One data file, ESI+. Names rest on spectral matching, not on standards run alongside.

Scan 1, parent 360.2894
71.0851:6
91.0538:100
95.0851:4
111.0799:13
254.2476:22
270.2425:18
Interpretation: Assigned ions: 270.2425 C16H32NO2+, 254.2476 C16H32NO+, 111.0799 C7H11O+, 95.0851 C7H11+, 91.0538 C7H7+, 71.0851 C5H11+. Ion formula C23H38NO2+; adduct and structure open. Elutes at 7.0 min.

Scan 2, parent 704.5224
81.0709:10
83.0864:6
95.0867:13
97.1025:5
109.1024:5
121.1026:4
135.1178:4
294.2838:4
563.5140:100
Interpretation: Assigned ions: 563.5140 C33H72O4P+, 83.0864 C6H11+. Ion formula C38H75NO8P+; adduct and structure open. Likely class: Glycerophospholipids. Elutes at 7.0 min.

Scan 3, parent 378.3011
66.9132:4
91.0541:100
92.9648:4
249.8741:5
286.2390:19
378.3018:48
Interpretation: Ion formula C23H40NO3+; adduct and structure open. Elutes at 7.0 min.

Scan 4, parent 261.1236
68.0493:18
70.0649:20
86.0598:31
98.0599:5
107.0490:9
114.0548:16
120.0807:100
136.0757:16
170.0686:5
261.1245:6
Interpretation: Assigned ions: 136.0757 C8H10NO+, 120.0807 C8H10N+, 114.0548 C5H8NO2+, 86.0598 C4H8NO+, 70.0649 C4H8N+, 68.0493 C4H6N+. C14H17N2O3+; most likely C14H16N2O3 as [M+H]+. No structure assigned. Likely class: Carboxylic acids and derivatives. Elutes at 7.0 min.
Chance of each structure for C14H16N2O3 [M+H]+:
  0.30 cyclo(Phe-4-Hyp), O=C1C(Cc2ccccc2)N=C(O)C2CC(O)CN12
  0.27 cyclo(tyrosyl-prolyl), O=C1NC(Cc2ccc(O)cc2)C(=O)N2CCCC12
  0.09 cyclo(-L-Phe-D-6-Hyp), O=C1C(Cc2ccccc2)N=C(O)C2(O)CCCN12
  0.03 O=C1NC(Cc2ccccc2)C(=O)N2CCC(O)C12
  0.31 something else

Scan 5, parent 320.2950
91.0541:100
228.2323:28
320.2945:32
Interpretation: Main product ions: 228.2323 C14H30NO+, 91.0541 C7H7+. Ion formula C21H38NO+; adduct and structure open. Likely class: Benzene and substituted derivatives. Elutes at 7.1 min.
Chance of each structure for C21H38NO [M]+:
  0.18 benzyl-(2-hydroxydodecyl)-dimethylazanium, CCCCCCCCCCC(O)C[N+](C)(C)Cc1ccccc1
  0.12 benzyl-(12-hydroxydodecyl)-dimethylazanium, C[N+](C)(CCCCCCCCCCCCO)Cc1ccccc1
  0.05 benzyl-(11-hydroxydodecyl)-dimethylazanium, CC(O)CCCCCCCCCC[N+](C)(C)Cc1ccccc1
  0.65 something else

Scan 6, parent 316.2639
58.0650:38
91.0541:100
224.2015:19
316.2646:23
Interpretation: Assigned ions: 224.2015 C14H26NO+, 91.0541 C7H7+, 58.0650 C3H8N+. C21H34NO+; most likely C21H34NO as [M]+. No structure assigned. Likely class: Benzene and substituted derivatives. Elutes at 7.1 min.
Chance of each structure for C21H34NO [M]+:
  0.08 C=CC(=O)CCCCCCCCC[N+](C)(C)Cc1ccccc1 (in silico)
  0.04 C=C(C)C(=O)CCCCCCCC[N+](C)(C)Cc1ccccc1 (in silico)
  0.03 C=CCCCCCCCCC(=O)C[N+](C)(C)Cc1ccccc1 (in silico)
  0.85 something else

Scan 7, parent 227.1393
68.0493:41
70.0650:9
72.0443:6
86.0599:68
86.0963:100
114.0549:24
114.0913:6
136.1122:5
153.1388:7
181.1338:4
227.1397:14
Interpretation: Peaks explained: 86.0963 C5H12N+, 86.0599 C4H8NO+, 68.0493 C4H6N+. Level 3: C11H18N2O3 | [M+H]+ | cyclo(L-Leu-L-4-Hyp) or isomer | C1C(O)CC2C(=O)NC(CC(C)C)C(=O)N12. Belongs to Carboxylic acids and derivatives. Elutes at 7.1 min.

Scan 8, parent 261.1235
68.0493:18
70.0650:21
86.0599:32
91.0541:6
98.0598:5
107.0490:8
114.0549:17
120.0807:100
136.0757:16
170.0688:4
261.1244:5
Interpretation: Assigned ions: 120.0807 C8H10N+, 86.0599 C4H8NO+, 70.0650 C4H8N+, 68.0493 C4H6N+. C14H17N2O3+; most likely C14H16N2O3 as [M+H]+. No structure assigned. Likely class: Carboxylic acids and derivatives. Elutes at 7.1 min.
Chance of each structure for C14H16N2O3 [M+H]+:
  0.30 cyclo(Phe-4-Hyp), O=C1C(Cc2ccccc2)N=C(O)C2CC(O)CN12
  0.27 cyclo(tyrosyl-prolyl), O=C1NC(Cc2ccc(O)cc2)C(=O)N2CCCC12
  0.09 cyclo(-L-Phe-D-6-Hyp), O=C1C(Cc2ccccc2)N=C(O)C2(O)CCCN12
  0.03 O=C1NC(Cc2ccccc2)C(=O)N2CCC(O)C12
  0.31 something else

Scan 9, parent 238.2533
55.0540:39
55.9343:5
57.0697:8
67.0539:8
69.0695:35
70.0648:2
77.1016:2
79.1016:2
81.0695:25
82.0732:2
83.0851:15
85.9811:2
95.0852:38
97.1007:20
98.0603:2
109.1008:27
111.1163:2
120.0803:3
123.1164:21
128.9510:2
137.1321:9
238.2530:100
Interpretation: Fragments: 123.1164 C9H15+, 109.1008 C8H13+, 95.0852 C7H11+, 81.0695 C6H9+, 69.0695 C5H9+, 55.0540 C4H7+. Ion formula C16H32N+; adduct and structure open. Elutes at 7.1 min.

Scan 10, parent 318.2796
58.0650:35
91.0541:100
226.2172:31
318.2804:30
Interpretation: Fragments: 226.2172 C14H28NO+, 91.0541 C7H7+, 58.0650 C3H8N+. C21H36NO+; most likely C21H36NO as [M]+. No structure assigned. Likely class: Benzene and substituted derivatives. Elutes at 7.2 min.
Chance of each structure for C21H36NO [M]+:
  0.23 CC(=O)CCCCCCCCCC[N+](C)(C)Cc1ccccc1 (in silico)
  0.77 something else

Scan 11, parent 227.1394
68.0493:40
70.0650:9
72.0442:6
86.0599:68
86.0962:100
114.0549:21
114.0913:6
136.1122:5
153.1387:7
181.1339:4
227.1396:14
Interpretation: Characteristic ions: 86.0962 leucine/isoleucine immonium. Level 3: C11H18N2O3 | [M+H]+ | cyclo(L-Leu-L-4-Hyp) or isomer | CC(C)CC1NC(=O)C2CC(O)CN2C1=O. Belongs to Organic acids and derivatives / Carboxylic acids and derivatives. Elutes at 7.2 min.

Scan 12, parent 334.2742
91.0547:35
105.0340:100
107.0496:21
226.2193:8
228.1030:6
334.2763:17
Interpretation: Main product ions: 107.0496 C7H7O+, 105.0340 C7H5O+, 91.0547 C7H7+. Ion formula C21H36NO2+; adduct and structure open. Elutes at 7.2 min.

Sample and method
Organism or sample type: Escherichia coli
Acquired on: Orbitrap ID-X
Method: Orbitrap ID-X LC-MS/MS
Extract: butanol
Study: Non-targeted LC-MS/MS of culture extract of heterologous lasso peptide production strains
Keywords: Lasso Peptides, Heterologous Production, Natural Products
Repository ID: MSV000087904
